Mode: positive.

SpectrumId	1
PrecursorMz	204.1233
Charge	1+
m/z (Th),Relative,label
85.0285,999,C4H5O2+
204.1231,482,C9H18NO4+ (precursor)
60.0813,183,C3H10N+
145.0496,160,C6H9O4+
144.1020,35,
Annotation: The ion is C9H18NO4+. Confidence 1.00. Eluted at 0.6 min.

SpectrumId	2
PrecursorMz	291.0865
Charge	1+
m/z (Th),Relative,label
139.0390,999,C7H7O3+
123.0441,500,C7H7O2+
147.0441,176,C9H7O2+
165.0547,167,C9H9O3+
207.0653,89,C11H11O4+
291.0865,57,C15H15O6+ (precursor)
161.0597,39,C10H9O2+
151.0391,32,C8H7O3+
179.0704,28,C10H11O3+
119.0493,21,C8H7O+
Annotation: C15H14O6, seen as [M+H]+. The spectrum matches epicatechin, c1(C2Oc3cc(O)cc(O)c3CC2O)ccc(O)c(O)c1 (MSI level 2). The isomer 3`,4,4`,5,7-Pentahydroxyflavan (Oc1cc(O)c2c(c1)OC(c1ccc(O)c(O)c1)CC2O) fits about as well. Eluted at 3.6 min.

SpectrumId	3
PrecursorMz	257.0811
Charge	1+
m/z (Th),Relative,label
123.0440,999,C7H7O2+
257.0809,716,C15H13O4+ (precursor)
163.0391,483,C9H7O3+
192.9742,241,
191.9712,225,
107.0491,165,C7H7O+
132.9584,156,
95.0492,149,C6H7O+
135.0444,100,C8H7O2+
155.9745,96,
137.0233,79,C7H5O3+
133.9603,68,
150.9696,60,
168.0893,53,
215.9897,43,
151.9710,41,
173.9843,28,
121.0648,27,
210.9845,26,
174.9648,26,
167.0857,25,
176.9610,23,
229.0856,22,
127.0815,20,
234.1920,20,
Annotation: Dihydrodaidzein, O=C1c2ccc(O)cc2OCC1c1ccc(O)cc1 or a close isomer (C15H12O4, [M+H]+). Confidence 0.94. Eluted at 0.9 min.
Candidates for C15H12O4 [M+H]+, with the chance of each: Dihydrodaidzein, O=C1c2ccc(O)cc2OCC1c1ccc(O)cc1 0.39 | 5-hydroxy-3-(4-hydroxyphenyl)-2,3-dihydrochromen-4-one, O=C1c2c(O)cccc2OCC1c1ccc(O)cc1 0.05 | not listed 0.56

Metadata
Sample origin: Eubacterium hallii
Instrument: Q Exactive
Preparation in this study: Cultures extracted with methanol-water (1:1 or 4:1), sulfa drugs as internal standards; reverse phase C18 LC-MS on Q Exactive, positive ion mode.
Sample: extract: methanol-water 4:1; material: bacterial culture; medium: PBS 1x enriched with chemical compounds; method: reverse phase C18, positive mode, Q Exactive; setting: anaerobic; time: 120 h
Data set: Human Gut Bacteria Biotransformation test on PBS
